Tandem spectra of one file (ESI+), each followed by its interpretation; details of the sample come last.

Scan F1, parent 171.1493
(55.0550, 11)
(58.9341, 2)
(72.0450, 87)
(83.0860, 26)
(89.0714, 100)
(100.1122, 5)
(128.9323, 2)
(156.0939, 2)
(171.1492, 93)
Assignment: Ion C9H19N2O+, likely [M+H]+ of C9H18N2O; structure open. (p = 0.90). Observed at 10.1 min.
Chance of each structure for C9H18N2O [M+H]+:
  3-Cyclohexyl-1,1-dimethylurea, CN(C)C(=O)NC1CCCCC1 (15%)
  something else (85%)
Peak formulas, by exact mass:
  171.1492: C9H19N2O+ (precursor)
  100.1122: C6H14N+ (loss of C3H5NO)
  89.0714: C3H9N2O+ (loss of C6H10)
  83.0860: C6H11+ (loss of C3H8N2O)
  72.0450: C3H6NO+ (loss of C6H13N)
  55.0550: C4H7+ (loss of C5H12N2O)

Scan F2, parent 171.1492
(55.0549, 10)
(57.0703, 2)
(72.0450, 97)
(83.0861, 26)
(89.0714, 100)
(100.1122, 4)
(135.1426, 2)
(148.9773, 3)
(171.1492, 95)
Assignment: Ion C9H19N2O+, likely [M+H]+ of C9H18N2O; structure open. (p = 0.91). Observed at 9.9 min.
Chance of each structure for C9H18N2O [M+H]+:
  3-Cyclohexyl-1,1-dimethylurea, CN(C)C(=O)NC1CCCCC1 (15%)
  something else (85%)
Peak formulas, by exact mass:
  171.1492: C9H19N2O+ (precursor)
  100.1122: C6H14N+ (loss of C3H5NO)
  89.0714: C3H9N2O+ (loss of C6H10)
  83.0861: C6H11+ (loss of C3H8N2O)
  72.0450: C3H6NO+ (loss of C6H13N)
  55.0549: C4H7+ (loss of C5H12N2O)

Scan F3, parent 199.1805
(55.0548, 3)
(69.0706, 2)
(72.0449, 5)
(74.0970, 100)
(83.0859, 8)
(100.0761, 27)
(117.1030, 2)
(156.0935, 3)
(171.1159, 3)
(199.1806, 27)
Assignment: Ion C11H23N2O+, likely [M+H]+ of C11H22N2O; structure open. (p = 0.96). Observed at 10.1 min.
Chance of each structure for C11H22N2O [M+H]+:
  3-cyclohexyl-1,1-diethylurea, CCN(CC)C(=O)NC1CCCCC1 (20%)
  something else (80%)
Peak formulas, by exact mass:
  199.1806: C11H23N2O+ (precursor)
  100.0761: C5H10NO+ (loss of C6H13N)
  83.0859: C6H11+ (loss of C5H12N2O)
  74.0970: C4H12N+ (loss of C7H11NO)
  72.0449: C3H6NO+ (loss of C8H17N)

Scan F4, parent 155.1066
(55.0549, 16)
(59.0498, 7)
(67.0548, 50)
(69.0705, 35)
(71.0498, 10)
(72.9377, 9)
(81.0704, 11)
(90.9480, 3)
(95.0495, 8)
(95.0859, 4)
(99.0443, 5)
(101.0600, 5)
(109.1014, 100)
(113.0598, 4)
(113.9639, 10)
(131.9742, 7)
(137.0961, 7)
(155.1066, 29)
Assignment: Ion formula C9H15O2+; adduct and structure open. (p = 1.00). Observed at 9.9 min.
Peak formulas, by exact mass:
  155.1066: C9H15O2+ (precursor)
  137.0961: C9H13O+ (loss of H2O)
  113.0598: C6H9O2+ (loss of C3H6)
  109.1014: C8H13+ (loss of CH2O2)
  101.0600: C5H9O2+ (loss of C4H6)
  99.0443: C5H7O2+ (loss of C4H8)
  95.0859: C7H11+ (loss of C2H4O2)
  95.0495: C6H7O+ (loss of C3H8O)
  81.0704: C6H9+ (loss of C3H6O2)
  71.0498: C4H7O+ (loss of C5H8O)
  69.0705: C5H9+ (loss of C4H6O2)
  67.0548: C5H7+ (loss of C4H8O2)
  59.0498: C3H7O+ (loss of C6H8O)
  55.0549: C4H7+ (loss of C5H8O2)

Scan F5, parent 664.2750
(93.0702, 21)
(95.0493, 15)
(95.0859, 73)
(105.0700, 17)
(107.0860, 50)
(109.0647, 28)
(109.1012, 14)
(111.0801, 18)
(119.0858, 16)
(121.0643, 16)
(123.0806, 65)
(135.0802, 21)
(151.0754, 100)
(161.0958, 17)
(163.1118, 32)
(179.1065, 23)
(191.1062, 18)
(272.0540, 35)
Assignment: Ion formula C36H42NO11+; adduct and structure open. (p = 0.93). Observed at 10.0 min.
Peak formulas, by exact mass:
  191.1062: C12H15O2+
  179.1065: C11H15O2+
  163.1118: C11H15O+
  161.0958: C11H13O+
  151.0754: C9H11O2+
  135.0802: C9H11O+
  123.0806: C8H11O+
  121.0643: C8H9O+
  119.0858: C9H11+
  111.0801: C7H11O+
  109.1012: C8H13+
  109.0647: C7H9O+
  107.0860: C8H11+
  105.0700: C8H9+
  95.0859: C7H11+
  95.0493: C6H7O+
  93.0702: C7H9+

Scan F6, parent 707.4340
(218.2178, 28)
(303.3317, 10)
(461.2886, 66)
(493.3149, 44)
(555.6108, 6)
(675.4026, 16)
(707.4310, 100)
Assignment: Ion C37H64NaO11+, likely [M+Na]+ of C37H64O11; structure open. (p = 0.97). Observed at 10.1 min.
Chance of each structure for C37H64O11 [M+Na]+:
  CCC1(C2OC(C3OC(CO)(OC)C(C)CC3C)CC2C)CCC(C2(C)CCC3(CC(O)C(C)C(C(C)C(OC)C(C)C(=O)O)O3)O2)O1 (12%)
  CCC1(C2OC(C3OC(O)(CO)C(C)CC3C)CC2C)CCC(C2(C)CCC3(CC(O)C(C)C(C(C)C(OC)C(C)C(=O)OC)O3)O2)O1 (9%)
  Kijimicin, CCC(O)C1(C)CC(C)C(O)(C2CC(C)C(C3(C)CCC(C4CCC5(O4)OC(C(C)C(OC)C(C)C(=O)O)C(C)C(OC)C5C)O3)O2)O1 (4%)
  something else (75%)
Peak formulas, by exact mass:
  707.4310: C37H64NaO11+ (precursor)
  493.3149: C26H46NaO7+
  461.2886: C25H42NaO6+

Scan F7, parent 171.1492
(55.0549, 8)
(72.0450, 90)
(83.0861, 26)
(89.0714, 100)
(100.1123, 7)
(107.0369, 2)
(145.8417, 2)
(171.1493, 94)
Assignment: Ion C9H19N2O+, likely [M+H]+ of C9H18N2O; structure open. (p = 0.90). Observed at 10.2 min.
Chance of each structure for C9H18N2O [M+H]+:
  3-Cyclohexyl-1,1-dimethylurea, CN(C)C(=O)NC1CCCCC1 (15%)
  something else (85%)
Peak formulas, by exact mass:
  171.1493: C9H19N2O+ (precursor)
  100.1123: C6H14N+ (loss of C3H5NO)
  89.0714: C3H9N2O+ (loss of C6H10)
  83.0861: C6H11+ (loss of C3H8N2O)
  72.0450: C3H6NO+ (loss of C6H13N)
  55.0549: C4H7+ (loss of C5H12N2O)

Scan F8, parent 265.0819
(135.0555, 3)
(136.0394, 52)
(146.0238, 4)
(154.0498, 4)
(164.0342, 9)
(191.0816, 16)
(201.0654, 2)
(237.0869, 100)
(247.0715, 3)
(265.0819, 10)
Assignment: Ion formula C12H13N2O5+; adduct and structure open. (p = 0.99). Observed at 10.2 min.
Peak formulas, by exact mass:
  265.0819: C12H13N2O5+ (precursor)
  237.0869: C11H13N2O4+ (loss of CO)
  191.0816: C10H11N2O2+ (loss of C2H2O3)
  164.0342: C8H6NO3+ (loss of C4H7NO2)
  154.0498: C7H8NO3+ (loss of C5H5NO2)
  136.0394: C7H6NO2+ (loss of C5H7NO3)

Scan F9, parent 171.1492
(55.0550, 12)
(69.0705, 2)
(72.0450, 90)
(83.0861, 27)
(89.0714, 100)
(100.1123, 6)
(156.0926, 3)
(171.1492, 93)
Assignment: Ion C9H19N2O+, likely [M+H]+ of C9H18N2O; structure open. (p = 0.90). Observed at 10.0 min.
Chance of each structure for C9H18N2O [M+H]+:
  3-Cyclohexyl-1,1-dimethylurea, CN(C)C(=O)NC1CCCCC1 (15%)
  something else (85%)
Peak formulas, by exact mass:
  171.1492: C9H19N2O+ (precursor)
  100.1123: C6H14N+ (loss of C3H5NO)
  89.0714: C3H9N2O+ (loss of C6H10)
  83.0861: C6H11+ (loss of C3H8N2O)
  72.0450: C3H6NO+ (loss of C6H13N)
  55.0550: C4H7+ (loss of C5H12N2O)

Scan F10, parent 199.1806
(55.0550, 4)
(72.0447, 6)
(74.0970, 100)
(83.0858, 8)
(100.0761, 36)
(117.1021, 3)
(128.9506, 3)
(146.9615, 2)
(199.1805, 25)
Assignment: Ion C11H23N2O+, likely [M+H]+ of C11H22N2O; structure open. (p = 0.96). Observed at 9.9 min.
Chance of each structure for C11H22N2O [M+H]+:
  3-cyclohexyl-1,1-diethylurea, CCN(CC)C(=O)NC1CCCCC1 (20%)
  something else (80%)
Peak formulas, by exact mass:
  199.1805: C11H23N2O+ (precursor)
  100.0761: C5H10NO+ (loss of C6H13N)
  83.0858: C6H11+ (loss of C5H12N2O)
  74.0970: C4H12N+ (loss of C7H11NO)
  72.0447: C3H6NO+ (loss of C8H17N)
  55.0550: C4H7+ (loss of C7H16N2O)

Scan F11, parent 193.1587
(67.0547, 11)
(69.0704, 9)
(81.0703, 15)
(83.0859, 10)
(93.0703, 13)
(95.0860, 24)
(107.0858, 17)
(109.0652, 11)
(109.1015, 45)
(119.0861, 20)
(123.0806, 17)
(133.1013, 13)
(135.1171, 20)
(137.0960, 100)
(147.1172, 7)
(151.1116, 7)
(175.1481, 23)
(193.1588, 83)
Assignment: Ion C13H21O+, likely [M+H]+ of C13H20O; structure open. (p = 0.79). Observed at 10.0 min.
Chance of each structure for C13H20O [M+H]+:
  beta-ionone, CC(=O)C=CC1=C(C)CCCC1(C)C (29%)
  2-methyl-3-(2,6,6-trimethylcyclohex-2-en-1-yl)prop-2-enal, CC(C=O)=CC1C(C)=CCCC1(C)C (4%)
  3a,6-dimethyl-6a-propan-2-yl-3,4-dihydro-1H-pentalen-2-one, CC1=CCC2(C)CC(=O)CC12C(C)C (4%)
  CC(C)=C1CCC2(C)CC(=O)CC12C (3%)
  something else (60%)
Peak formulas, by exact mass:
  193.1588: C13H21O+ (precursor)
  175.1481: C13H19+ (loss of H2O)
  151.1116: C10H15O+ (loss of C3H6)
  147.1172: C11H15+ (loss of C2H6O)
  137.0960: C9H13O+ (loss of C4H8)
  135.1171: C10H15+ (loss of C3H6O)
  133.1013: C10H13+ (loss of C3H8O)
  123.0806: C8H11O+ (loss of C5H10)
  119.0861: C9H11+ (loss of C4H10O)
  109.1015: C8H13+ (loss of C5H8O)
  109.0652: C7H9O+ (loss of C6H12)
  107.0858: C8H11+ (loss of C5H10O)
  95.0860: C7H11+ (loss of C6H10O)
  93.0703: C7H9+ (loss of C6H12O)
  83.0859: C6H11+ (loss of C7H10O)
  81.0703: C6H9+ (loss of C7H12O)
  69.0704: C5H9+ (loss of C8H12O)
  67.0547: C5H7+ (loss of C8H14O)

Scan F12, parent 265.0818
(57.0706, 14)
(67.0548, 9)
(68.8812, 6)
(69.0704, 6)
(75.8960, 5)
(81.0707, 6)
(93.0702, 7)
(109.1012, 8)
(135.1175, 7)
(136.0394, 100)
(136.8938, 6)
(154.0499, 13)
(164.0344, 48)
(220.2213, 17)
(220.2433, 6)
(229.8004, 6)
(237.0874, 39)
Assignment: Ion formula C12H13N2O5+; adduct and structure open. Possibly formed in the source. (p = 0.95). Observed at 10.0 min.
Peak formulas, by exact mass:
  237.0874: C11H13N2O4+ (loss of CO)
  164.0344: C8H6NO3+ (loss of C4H7NO2)
  154.0499: C7H8NO3+ (loss of C5H5NO2)
  136.0394: C7H6NO2+ (loss of C5H7NO3)
  93.0702: C7H9+ (loss of C5H4N2O5)
  81.0707: C6H9+ (loss of C6H4N2O5)
  69.0704: C5H9+ (loss of C7H4N2O5)
  67.0548: C5H7+ (loss of C7H6N2O5)
  57.0706: C4H9+

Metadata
Acquired on: Q Exactive HF
Study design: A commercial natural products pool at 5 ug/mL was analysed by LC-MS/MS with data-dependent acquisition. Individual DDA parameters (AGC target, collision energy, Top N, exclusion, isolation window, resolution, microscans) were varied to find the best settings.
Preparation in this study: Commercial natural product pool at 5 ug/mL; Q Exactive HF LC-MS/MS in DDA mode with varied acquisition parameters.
Dose: 5 ug/mL
Method: DDA, Top 5
Material: commercial natural products pool
Study: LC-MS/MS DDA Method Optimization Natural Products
Keywords: Natural compounds, Parameters, DDA
